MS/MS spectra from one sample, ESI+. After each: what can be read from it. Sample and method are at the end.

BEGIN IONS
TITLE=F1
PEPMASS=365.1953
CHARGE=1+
57.0709 11 C4H9+
59.0501 13 C3H7O+
69.0708 20 C5H9+
81.0707 16 C6H9+
83.0498 12 C5H7O+
83.0863 14 C6H11+
93.0706 13 C7H9+
95.0861 23 C7H11+
97.0654 12 C6H9O+
107.0860 21 C8H11+
109.0653 16 C7H9O+
109.1016 27 C8H13+
111.0810 12 C7H11O+
119.0858 15 C9H11+
121.1015 23
123.0807 23
123.1168 16 C9H15+
133.1014 16
135.0806 12 C9H11O+
137.0961 13 C9H13O+
179.1065 11 C11H15O2+
365.1932 100 C18H30NaO6+ (precursor)
END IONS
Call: Formula C18H30O6 ([M+Na]+), rings plus double bonds: 4. No structure assigned. Elutes at 10.5 min.

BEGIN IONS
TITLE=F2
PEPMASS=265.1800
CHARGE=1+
57.0709 22 C4H9+
69.0708 40 C5H9+
81.0707 39 C6H9+
83.0863 24 C6H11+
93.0706 23 C7H9+
95.0862 54 C7H11+
107.0861 29 C8H11+
109.1017 52 C8H13+
119.0858 23 C9H11+
121.1015 34
123.0808 25
123.1171 23 C9H15+
133.1014 23
135.0806 22 C9H11O+
135.1170 22 C10H15+
137.0962 22 C9H13O+
145.1013 21 C11H13+
149.0962 22 C10H13O+
205.1221 29 C13H17O2+ (C3H8O lost)
223.1319 23
247.1693 21 C16H23O2+ (H2O lost)
265.1803 100 C16H25O3+ (precursor)
END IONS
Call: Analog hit: 2-Methyl-6-methylidene-9-propan-2-yl-11-oxatricyclo[6.2.1.01,5]undecan-8-ol | C=C1CC2(O)OC3(CC2C(C)C)C(C)CCC13 | [M+H-H2O]+ | delta +46.0055 | +CH2O2. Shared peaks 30, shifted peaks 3. That gives C16H25O3+. The formula is firmer than the structure. Elutes at 10.6 min.

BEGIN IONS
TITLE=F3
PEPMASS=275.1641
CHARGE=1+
95.0862 20 C7H11+
107.0859 22 C8H11+
109.1017 15 C8H13+
119.0859 21 C9H11+
121.1015 20
123.0808 16
133.1013 16
135.0805 15 C9H11O+
145.1013 18 C11H13+
149.0961 26 C10H13O+
159.1166 20 C12H15+
173.0961 18 C12H13O+
173.1326 17 C13H17+
187.1115 19 C13H15O+ (C4H8O2 lost)
187.1481 15 C14H19+ (C3H4O3 lost)
201.1271 16 C14H17O+ (C3H6O2 lost)
201.1638 18 C15H21+ (C2H2O3 lost)
215.1061 26
215.1426 30 C15H19O+ (C2H4O2 lost)
229.1585 25 C16H21O+ (CH2O2 lost)
257.1535 25 C17H21O2+ (H2O lost)
275.1644 100 C17H23O3+ (precursor)
END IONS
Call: Ion formula C17H23O3+; adduct and structure open. (p = 1.00). Elutes at 10.6 min.

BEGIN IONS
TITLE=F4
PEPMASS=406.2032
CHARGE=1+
69.0706 5 C5H9+
81.0706 5 C6H9+
94.0657 13 C6H8N+
95.0861 6 C7H11+
107.0859 5 C8H11+
109.0652 5
109.1015 7 C8H13+
119.0606 13 C7H7N2+
119.0858 5 C9H11+
121.1014 4
123.0806 8
127.0753 5
133.1013 5
137.0965 4
151.0755 5
195.0913 16 C13H11N2+
212.1182 100 C13H14N3+
213.1219 10
313.1450 10 C20H17N4+ (C6H7N lost)
406.2008 32 C26H24N5+ (precursor)
END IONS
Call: Ion formula C26H24N5+; adduct and structure open. (p = 0.91). Elutes at 10.6 min.

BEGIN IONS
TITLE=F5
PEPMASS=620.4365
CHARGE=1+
57.0708 56 C4H9+
69.0707 9
71.0864 9 C5H11+
81.0707 9
83.0865 9
87.0447 21 C4H7O2+
89.0604 100 C4H9O2+
93.0704 9 C7H9+
95.0861 13
97.0653 12
107.0859 10
109.1017 12
121.0650 30 C8H9O+
123.0808 16
133.0860 71
147.0804 17 C10H11O+
149.0961 9 C10H13O+
165.0913 19 C10H13O2+
177.1129 17 C8H17O4+
233.1900 27 C16H25O+
277.2162 40 C18H29O2+
603.4102 15 C32H59O10+ (NH3 lost)
END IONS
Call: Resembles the [M+NH4]+ spectrum of Nonoxynol-9 (CCCCCCCCCc1ccc(OCCOCCOCCOCCOCCOCCOCCOCCOCCO)cc1, m/z 634.4525); the precursor differs by -CH2. (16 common, 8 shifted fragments) That gives C32H58O10 ([M+NH4]+). Likely change: one CH2 fewer (demethylated form or lower homolog). The scaffold is a hypothesis. Elutes at 10.7 min.

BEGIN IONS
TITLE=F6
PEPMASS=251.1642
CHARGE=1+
69.0707 16 C5H9+
81.0706 21 C6H9+
93.0704 16 C7H9+
95.0861 27 C7H11+
107.0859 28 C8H11+
109.1016 24 C8H13+
121.1014 30
123.0806 24
131.0857 18 C10H11+
135.0805 23 C9H11O+
135.1168 22 C10H15+
145.1013 17 C11H13+
149.0962 18 C10H13O+
149.1325 16 C11H17+
159.1169 16 C12H15+ (C3H8O3 lost)
173.1325 54 C13H17+ (C2H6O3 lost)
177.1273 17 C12H17O+ (C3H6O2 lost)
191.1066 17 C12H15O2+ (C3H8O lost)
191.1430 66 C13H19O+ (C2H4O2 lost)
219.1378 100 C14H19O2+ (CH4O lost)
233.1536 16 C15H21O2+ (H2O lost)
251.1640 58 C15H23O3+ (precursor)
END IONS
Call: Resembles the [M+H]+ spectrum of Methyl jasmonate (CCC=CCC1C(=O)CCC1CC(=O)OC, m/z 225.1485); the precursor differs by +C2H2. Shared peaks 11, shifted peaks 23. Formula C15H22O3, [M+H]+. Probably C2H2 more (two carbons and a double bond); the site is not known. The link is tentative. Elutes at 10.7 min.

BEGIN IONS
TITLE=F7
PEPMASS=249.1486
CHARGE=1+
81.0706 27 C6H9+
95.0861 35 C7H11+
105.0703 24 C8H9+
107.0860 32 C8H11+
109.1015 35 C8H13+
119.0858 40 C9H11+
121.1014 38
123.0807 23
133.1013 43
147.1168 31 C11H15+
161.0962 27 C11H13O+ (C4H8O2 lost)
161.1324 29 C12H17+ (C3H4O3 lost)
171.1168 29 C13H15+ (C2H6O3 lost)
175.1118 34 C12H15O+ (C3H6O2 lost)
175.1479 25 C13H19+ (C2H2O3 lost)
189.0910 25 C12H13O2+ (C3H8O lost)
189.1273 62 C13H17O+ (C2H4O2 lost)
189.1637 29
217.1223 50
231.1379 36 C15H19O2+ (H2O lost)
231.1738 27
249.1487 100 C15H21O3+ (precursor)
END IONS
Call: Level 3: related to the [M+H-H2O]+ ion of Walleminone, C=C1CC(O)C(O)C(C)C(=O)CC2C1CC2(C)C, with +O -H2 (+13.9793 Da). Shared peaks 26, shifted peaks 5. Ion formula C15H21O3+. Treat the relationship as a lead only. Elutes at 10.7 min.

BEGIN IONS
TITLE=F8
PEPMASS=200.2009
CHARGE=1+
57.0709 6 C4H9+
67.0551 2 C5H7+
69.0708 2 C5H9+
71.0499 2 C4H7O+
71.0864 3 C5H11+
74.0608 3 C3H8NO+
81.0706 5 C6H9+
83.0864 2 C6H11+
88.0763 13 C4H10NO+
95.0861 4 C7H11+
97.1018 2 C7H13+
102.0918 9 C5H12NO+ (C7H14 lost)
116.1071 2 C6H14NO+ (C6H12 lost)
131.0858 2
137.1328 3 C10H17+ (C2H9NO lost)
145.1010 2
158.1542 2 C9H20NO+ (C3H6 lost)
159.1169 3
173.0960 2
173.1324 2
186.1038 6
200.2009 100 C12H26NO+ (precursor)
END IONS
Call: Likely formula C12H25NO ([M+H]+, ion C12H26NO+). (p = 1.00). Elutes at 10.7 min.
Candidates for C12H25NO [M+H]+, with the chance of each: Dodecanamide, CCCCCCCCCCCC(N)=O 0.30; N,N-Dimethyldecanamide, CCCCCCCCCC(=O)N(C)C 0.04; not listed 0.66

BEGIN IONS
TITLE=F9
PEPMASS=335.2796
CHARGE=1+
57.0709 34 C4H9+
69.0708 12 C5H9+
71.0864 33 C5H11+
81.0707 12 C6H9+
83.0863 12 C6H11+
85.1020 30 C6H13+
89.0604 100
95.0862 17 C7H11+
97.0654 7 C6H9O+
107.0708 9 C4H11O3+
107.0862 10 C8H11+
109.1017 19 C8H13+
119.0859 8 C9H11+
121.1015 12
123.0808 19
123.1172 9 C9H15+
133.0861 32
133.1009 7
147.1172 7 C11H15+
165.0550 14
166.0582 13
195.1230 13 C8H19O5+
END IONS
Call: Likely formula C18H38O5 ([M+H]+, ion C18H39O5+). (p = 0.97). Elutes at 10.8 min.
Candidates for C18H38O5 [M+H]+, with the chance of each: 2-[2-[2-(2-decoxyethoxy)ethoxy]ethoxy]ethanol, CCCCCCCCCCOCCOCCOCCOCCO 0.23; not listed 0.77

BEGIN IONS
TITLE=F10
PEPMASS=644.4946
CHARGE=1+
87.0448 9 C4H7O2+
89.0605 100 C4H9O2+
95.0863 4 C7H11+
107.0710 4 C4H11O3+
133.0862 66
177.1124 20 C8H17O4+
459.2805 17 C20H43O11+
END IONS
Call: Likely formula C32H66O11 ([M+NH4]+, ion C32H70NO11+). (p = 0.87). Elutes at 10.8 min.
Candidates for C32H66O11 [M+NH4]+, with the chance of each: CCCCCCCCCCCCOCCOCCOCCOCCOCCOCCOCCOCCOCCOCCO 0.37; CC(C)CC(C)CC(CC(C)C)OCCOCCOCCOCCOCCOCCOCCOCCOCCOCCO 0.06; CCCCCCCCCCC(C)OCCOCCOCCOCCOCCOCCOCCOCCOCCOCCO (in silico) 0.04; not listed 0.53

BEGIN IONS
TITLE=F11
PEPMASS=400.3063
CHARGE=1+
55.0553 28 C4H7+
57.0709 100 C4H9+
58.0743 9
59.0502 5 C3H7O+
83.0864 28 C6H11+
84.0897 4
89.0605 15
98.9849 18
101.0968 40 C6H13O+
102.0999 5
121.0653 19 C8H9O+
125.0004 7
133.0863 6
143.0107 13
165.0913 11 C10H13O2+
199.0733 73
200.0767 11
271.1543 26 C14H23O5+
299.1624 27
300.1663 9
END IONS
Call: Likely formula C22H38O5 ([M+NH4]+, ion C22H42NO5+). (p = 0.98). Elutes at 11.0 min.
Candidates for C22H38O5 [M+NH4]+, with the chance of each: Triton X-45(n=4), CC(C)(C)CC(C)(C)c1ccc(OCCOCCOCCOCCO)cc1 0.27; not listed 0.73

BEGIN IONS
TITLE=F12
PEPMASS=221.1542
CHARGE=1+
81.0707 30 C6H9+
91.0548 19 C7H7+
93.0705 28 C7H9+
95.0862 48 C7H11+
105.0704 32 C8H9+
107.0861 30 C8H11+
109.1017 26 C8H13+
119.0859 62 C9H11+
121.1015 30
123.0808 41
133.1013 51
137.0962 36 C9H13O+ (C5H8O lost)
147.1169 38 C11H15+ (C3H6O2 lost)
161.0963 29 C11H13O+ (C3H8O lost)
161.1326 41 C12H17+ (C2H4O2 lost)
163.1118 25 C11H15O+ (C3H6O lost)
175.1483 70 C13H19+ (CH2O2 lost)
185.1327 26
193.1589 22 C13H21O+ (CO lost)
203.1432 44 C14H19O+ (H2O lost)
203.1796 23
221.1534 100 C14H21O2+ (precursor)
END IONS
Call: Level 3: related to the [M+H-2H2O]+ ion of 5-hydroxyculmorin, CC1(C)C(O)CCC2(C)C3C(O)CC2(C)C(O)C31, with +O -CH2 (+1.9793 Da). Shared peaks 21, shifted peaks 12. Ion formula C14H21O2+. Treat the relationship as a lead only. Elutes at 11.1 min.

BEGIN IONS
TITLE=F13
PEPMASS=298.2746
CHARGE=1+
55.0552 17 C4H7+
57.0709 38 C4H9+
67.0552 23 C5H7+
69.0708 55 C5H9+
71.0865 32 C5H11+
81.0707 49 C6H9+
83.0864 45 C6H11+
95.0863 57 C7H11+
97.1019 36 C7H13+
107.0861 20 C8H11+
109.1017 52 C8H13+
111.1174 21 C8H15+
121.1016 21
123.1172 26 C9H15+
133.1015 22
137.0963 19 C9H13O+
149.1327 16 C11H17+
245.2264 18 C18H29+ (2 H2O + NH3 lost)
256.2638 100 C16H34NO+ (C2H2O lost)
257.2671 40
263.2373 17 C18H31O+ (H2O + NH3 lost)
267.1958 17
END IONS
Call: Ion formula C18H36NO2+; adduct and structure open. (p = 1.00). Elutes at 11.2 min.

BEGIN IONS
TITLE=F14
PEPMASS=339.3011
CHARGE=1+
55.0552 18 C4H7+
57.0709 28 C4H9+
67.0552 17 C5H7+
69.0708 46 C5H9+
71.0865 17 C5H11+
81.0707 37 C6H9+
83.0864 42 C6H11+
93.0706 15 C7H9+
95.0862 45 C7H11+
97.0655 16 C6H9O+
97.1019 32 C7H13+
107.0862 18 C8H11+
109.1018 40 C8H13+
111.0810 19 C7H11O+
111.1176 15 C8H15+
121.1016 24
123.0808 20
123.1173 22 C9H15+
135.1170 19 C10H15+
280.2634 31 C18H34NO+ (C2H5NO lost)
297.2903 45 C18H37N2O+ (C2H2O lost)
339.3018 100 C20H39N2O2+ (precursor)
END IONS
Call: Ion formula C20H39N2O2+; adduct and structure open. This ion alone may not settle the call. (p = 0.96). Elutes at 11.2 min.

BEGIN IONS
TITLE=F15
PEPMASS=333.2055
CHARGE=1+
69.0706 9 C5H9+
81.0704 12 C6H9+
83.0860 8 C6H11+
93.0703 9 C7H9+
95.0859 20 C7H11+
97.0651 7 C6H9O+
107.0858 12 C8H11+
109.1014 22 C8H13+
113.0600 7 C6H9O2+
119.0857 7 C9H11+
121.1012 17
123.0805 13
123.1168 13 C9H15+
165.0544 100 C9H9O3+
166.0574 7
181.1582 17
187.1475 8
205.1584 9 C14H21O+
251.1640 12 C15H23O3+ (C5H6O lost)
269.1741 41
270.1776 15
333.2064 14 C20H29O4+ (precursor)
END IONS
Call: Ion formula C20H29O4+; adduct and structure open. (p = 1.00). Elutes at 11.3 min.

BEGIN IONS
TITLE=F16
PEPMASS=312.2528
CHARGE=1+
55.0550 14 C4H7+
57.0707 18 C4H9+
67.0550 64 C5H7+
69.0706 21 C5H9+
81.0705 68 C6H9+
83.0861 22 C6H11+
93.0703 11 C7H9+
95.0859 27 C7H11+
97.0653 11 C6H9O+
107.0857 11 C8H11+
109.1014 100 C8H13+
119.0855 12 C9H11+
121.1012 12
123.0805 14
123.1168 33 C9H15+
137.0959 15 C9H13O+
155.1063 26 C9H15O2+
172.1328 30
173.1170 77 C9H17O3+
249.1476 16
263.2003 12 C17H27O2+ (CH7NO lost)
312.2540 16 C18H34NO3+ (precursor)
END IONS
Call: Ion formula C18H34NO3+; adduct and structure open. (p = 1.00). Elutes at 11.5 min.

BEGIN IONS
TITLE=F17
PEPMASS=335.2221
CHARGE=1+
57.0709 27 C4H9+
67.0552 21 C5H7+
69.0708 46 C5H9+
81.0707 46 C6H9+
83.0864 37 C6H11+
89.0606 23
95.0863 69 C7H11+
97.0655 34 C6H9O+
97.1019 23 C7H13+
107.0861 35 C8H11+
109.0654 23 C7H9O+
109.1018 84 C8H13+
119.0860 27 C9H11+
121.1016 44
123.0809 100
123.1173 48 C9H15+
133.1014 22
135.1171 26 C10H15+
137.0965 33 C9H13O+
147.1171 21 C11H15+
303.1955 25 C19H27O3+ (CH4O lost)
335.2212 41 C20H31O4+ (precursor)
END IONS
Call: Best ion formula, uncertain: C20H31O4+. May be an in-source fragment. (p = 0.64). Elutes at 11.7 min.

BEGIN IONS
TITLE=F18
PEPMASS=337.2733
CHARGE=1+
55.0551 27 C4H7+
57.0707 42 C4H9+
69.0706 87 C5H9+
71.0863 29 C5H11+
81.0705 50 C6H9+
83.0861 77 C6H11+
95.0860 77 C7H11+
97.0652 30 C6H9O+
97.1016 55 C7H13+
107.0858 38 C8H11+
109.1014 100 C8H13+
111.0807 29 C7H11O+
111.1171 33 C8H15+
121.1012 54
123.0805 43
123.1169 51 C9H15+
125.0961 26 C8H13O+
135.1167 42 C10H15+
137.0959 29 C9H13O+
149.1323 33 C11H17+
151.1480 24 C11H19+
337.2729 49 C21H37O3+ (precursor)
END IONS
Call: Ion formula C21H37O3+; adduct and structure open. (p = 0.99). Elutes at 11.8 min.

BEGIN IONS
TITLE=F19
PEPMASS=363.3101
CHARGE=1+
57.0708 33 C4H9+
69.0706 4 C5H9+
71.0864 28 C5H11+
85.1019 18 C6H13+
89.0603 100
95.0862 4 C7H11+
107.0707 6 C4H11O3+
109.1014 6 C8H13+
123.0807 4
133.0860 29
151.0967 4 C6H15O4+
177.1122 5
195.1227 18 C8H19O5+
END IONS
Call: Likely formula C20H42O5 ([M+H]+, ion C20H43O5+). (p = 0.99). Elutes at 11.8 min.
Candidates for C20H42O5 [M+H]+, with the chance of each: 3,6,9,12-Tetraoxatetracosan-1-ol, CCCCCCCCCCCCOCCOCCOCCOCCO 0.30; 2-[2-[2-[2-(3-methylundecoxy)ethoxy]ethoxy]ethoxy]ethanol, CCCCCCCCC(C)CCOCCOCCOCCOCCO 0.04; 2-[2-[2-[2-(5-methylundecoxy)ethoxy]ethoxy]ethoxy]ethanol, CCCCCCC(C)CCCCOCCOCCOCCOCCO 0.03; not listed 0.63

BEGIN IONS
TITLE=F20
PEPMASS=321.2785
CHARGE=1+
57.0707 21 C4H9+
69.0706 52 C5H9+
81.0705 40 C6H9+
83.0861 38 C6H11+
93.0703 25 C7H9+
95.0859 66 C7H11+
97.0651 23 C6H9O+
107.0858 37 C8H11+
109.0650 22 C7H9O+
109.1014 100 C8H13+
111.0805 23 C7H11O+
113.0599 20 C6H9O2+
119.0855 23 C9H11+
121.1012 52
123.0804 45
123.1168 48 C9H15+
135.1167 30 C10H15+
137.0959 69 C9H13O+
139.1115 22 C9H15O+
149.1322 31 C11H17+
278.1895 23
321.2785 62 C21H37O2+ (precursor)
END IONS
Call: Ion formula C21H37O2+; adduct and structure open. (p = 0.98). Elutes at 11.9 min.

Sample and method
Source given for the study: environmental samples
Study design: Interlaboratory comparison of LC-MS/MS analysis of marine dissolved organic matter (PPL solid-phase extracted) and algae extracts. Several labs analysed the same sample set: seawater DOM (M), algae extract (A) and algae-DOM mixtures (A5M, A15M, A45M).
Method: laboratory 12
Extract: PPL solid-phase extraction
Material: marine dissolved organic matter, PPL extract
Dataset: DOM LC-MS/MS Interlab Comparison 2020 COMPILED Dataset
